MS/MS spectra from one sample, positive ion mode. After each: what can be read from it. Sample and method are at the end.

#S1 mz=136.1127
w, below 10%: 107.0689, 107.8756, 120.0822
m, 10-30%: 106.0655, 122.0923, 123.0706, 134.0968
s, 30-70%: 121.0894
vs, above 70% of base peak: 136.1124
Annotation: The ion is C9H14N+. Class: Pyridines and derivatives. It comes off at 607 s.
Peak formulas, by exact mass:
- 106.0655 = C7H8N+
- 120.0822 = C8H10N+
- 136.1124 = precursor

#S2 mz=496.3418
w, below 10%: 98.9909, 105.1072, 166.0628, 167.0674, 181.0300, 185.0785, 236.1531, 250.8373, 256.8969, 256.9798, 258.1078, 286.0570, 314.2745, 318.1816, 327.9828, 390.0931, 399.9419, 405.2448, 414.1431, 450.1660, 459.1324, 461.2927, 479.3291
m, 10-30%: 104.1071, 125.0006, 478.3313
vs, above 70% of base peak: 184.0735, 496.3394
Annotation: [M+H]+ of LPC 16:0, C24H50NO7P (rule-based lipid annotation). It comes off at 549 s.
Peak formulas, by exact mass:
- 104.1071 = C5H14NO+
- 125.0006 = C2H6O4P+
- 478.3313 = C24H49NO6P+
- 496.3394 = precursor

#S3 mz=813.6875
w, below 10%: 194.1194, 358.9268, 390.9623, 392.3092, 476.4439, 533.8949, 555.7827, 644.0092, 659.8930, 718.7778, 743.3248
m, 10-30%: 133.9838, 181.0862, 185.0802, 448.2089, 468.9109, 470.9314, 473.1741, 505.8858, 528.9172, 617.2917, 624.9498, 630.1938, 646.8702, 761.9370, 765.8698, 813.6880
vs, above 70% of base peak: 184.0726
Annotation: SM 42:2;O2, C47H93N2O6P, [M+H]+; sphingomyelin by its class-specific fragments. It comes off at 553 s.
Peak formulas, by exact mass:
- 181.0862 = C10H13O3+
- 184.0726 = C5H15NO4P+
- 194.1194 = C11H16NO2+
- 476.4439 = C31H58NO2+
- 813.6880 = precursor

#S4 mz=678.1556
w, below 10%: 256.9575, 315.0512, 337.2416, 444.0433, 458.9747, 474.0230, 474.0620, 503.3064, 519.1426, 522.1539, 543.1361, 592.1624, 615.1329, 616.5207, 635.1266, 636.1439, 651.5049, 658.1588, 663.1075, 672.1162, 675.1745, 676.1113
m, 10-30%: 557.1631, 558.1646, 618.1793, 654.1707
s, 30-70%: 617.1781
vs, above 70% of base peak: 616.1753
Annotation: Not annotated. It comes off at 475 s.

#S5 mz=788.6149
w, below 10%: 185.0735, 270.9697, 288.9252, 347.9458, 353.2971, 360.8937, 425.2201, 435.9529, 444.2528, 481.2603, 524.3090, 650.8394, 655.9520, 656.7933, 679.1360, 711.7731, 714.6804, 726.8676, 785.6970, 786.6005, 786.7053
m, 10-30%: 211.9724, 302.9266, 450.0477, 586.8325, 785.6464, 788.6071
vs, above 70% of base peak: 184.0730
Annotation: Lipid: PC 36:1 (C44H86NO8P, [M+H]+). It comes off at 656 s.
Peak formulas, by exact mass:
- 184.0730 = C5H15NO4P+
- 788.6071 = precursor

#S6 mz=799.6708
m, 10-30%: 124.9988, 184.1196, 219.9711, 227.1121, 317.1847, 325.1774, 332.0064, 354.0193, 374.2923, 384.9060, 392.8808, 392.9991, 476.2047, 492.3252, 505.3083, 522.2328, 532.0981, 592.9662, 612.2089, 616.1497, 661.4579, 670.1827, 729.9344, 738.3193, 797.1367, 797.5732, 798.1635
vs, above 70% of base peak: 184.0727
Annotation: Lipid: SM 41:2;O2 (C46H91N2O6P, [M+H]+). It comes off at 671 s.
Peak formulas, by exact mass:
- 184.0727 = C5H15NO4P+

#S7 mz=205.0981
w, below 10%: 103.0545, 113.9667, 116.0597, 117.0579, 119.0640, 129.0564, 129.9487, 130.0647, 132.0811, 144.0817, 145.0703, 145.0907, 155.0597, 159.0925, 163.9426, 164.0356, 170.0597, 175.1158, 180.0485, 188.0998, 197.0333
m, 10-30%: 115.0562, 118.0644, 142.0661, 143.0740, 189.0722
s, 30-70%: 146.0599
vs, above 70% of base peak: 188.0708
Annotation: Level 3: C11H12N2O2 | [M+H]+ | Tryptophan or isomer | NC(Cc1c[nH]c2ccccc12)C(=O)O. It comes off at 67 s.
Peak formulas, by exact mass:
- 118.0644 = C8H8N+
- 130.0647 = C9H8N+
- 132.0811 = C9H10N+
- 142.0661 = C10H8N+
- 144.0817 = C10H10N+
- 146.0599 = C9H8NO+
- 159.0925 = C10H11N2+
- 170.0597 = C11H8NO+
- 188.0708 = C11H10NO2+

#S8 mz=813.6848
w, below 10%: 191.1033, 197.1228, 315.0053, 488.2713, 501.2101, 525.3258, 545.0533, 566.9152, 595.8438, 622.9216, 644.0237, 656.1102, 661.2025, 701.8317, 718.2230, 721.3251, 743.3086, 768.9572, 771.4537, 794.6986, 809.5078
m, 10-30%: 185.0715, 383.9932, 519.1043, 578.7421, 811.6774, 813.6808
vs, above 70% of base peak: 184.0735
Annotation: SM 42:2;O2, C47H93N2O6P, [M+H]+; sphingomyelin by its class-specific fragments. Only the total of carbons and double bonds is known. It comes off at 592 s.

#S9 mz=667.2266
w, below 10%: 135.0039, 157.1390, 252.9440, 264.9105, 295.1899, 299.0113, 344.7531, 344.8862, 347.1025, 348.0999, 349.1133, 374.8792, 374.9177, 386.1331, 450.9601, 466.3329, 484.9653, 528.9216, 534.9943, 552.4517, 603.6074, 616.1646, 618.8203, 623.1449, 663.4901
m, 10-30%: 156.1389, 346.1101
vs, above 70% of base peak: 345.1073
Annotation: Not annotated. It comes off at 666 s.

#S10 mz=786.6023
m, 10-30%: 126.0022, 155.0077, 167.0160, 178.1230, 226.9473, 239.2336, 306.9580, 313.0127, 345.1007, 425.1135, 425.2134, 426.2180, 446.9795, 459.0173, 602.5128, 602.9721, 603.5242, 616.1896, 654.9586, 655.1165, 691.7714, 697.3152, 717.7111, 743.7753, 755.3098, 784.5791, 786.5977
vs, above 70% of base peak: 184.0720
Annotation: Fragments are those of a phosphatidylcholine. Mass fits PC 36:2, C44H84NO8P, as [M+H]+. It comes off at 654 s.
Peak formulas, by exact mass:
- 178.1230 = C11H16NO+
- 184.0720 = C5H15NO4P+
- 239.2336 = C16H31O+
- 602.5128 = C38H68NO4+
- 786.5977 = precursor

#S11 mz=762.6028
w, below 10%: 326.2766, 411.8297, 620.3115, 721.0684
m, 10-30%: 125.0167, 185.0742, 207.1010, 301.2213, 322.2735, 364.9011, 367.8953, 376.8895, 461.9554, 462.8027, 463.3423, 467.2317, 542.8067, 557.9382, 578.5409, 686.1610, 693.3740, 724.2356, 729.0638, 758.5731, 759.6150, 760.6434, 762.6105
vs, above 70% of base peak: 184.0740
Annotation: Fragments are those of a phosphatidylcholine. Mass fits PC 34:0, C42H84NO8P, as [M+H]+. Sum composition; the individual chains are not resolved. It comes off at 647 s.
Peak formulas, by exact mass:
- 207.1010 = C12H15O3+
- 322.2735 = C20H36NO2+

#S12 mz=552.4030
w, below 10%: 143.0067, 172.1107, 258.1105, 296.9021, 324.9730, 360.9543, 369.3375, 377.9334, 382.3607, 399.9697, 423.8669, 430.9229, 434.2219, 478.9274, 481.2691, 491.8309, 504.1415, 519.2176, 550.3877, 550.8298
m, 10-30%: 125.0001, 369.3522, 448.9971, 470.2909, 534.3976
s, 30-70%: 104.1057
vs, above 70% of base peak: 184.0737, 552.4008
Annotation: Level 3: LPC 20:0 | C28H58NO7P | [M+H]+. It comes off at 624 s.
Peak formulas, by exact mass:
- 104.1057 = C5H14NO+
- 125.0001 = C2H6O4P+
- 172.1107 = C12H14N+
- 369.3375 = C23H45O3+
- 369.3522 = C27H45+
- 552.4008 = precursor

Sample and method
Species: Streptococcus mutans
MS platform: maXis
Material: biofilm extract
Dataset: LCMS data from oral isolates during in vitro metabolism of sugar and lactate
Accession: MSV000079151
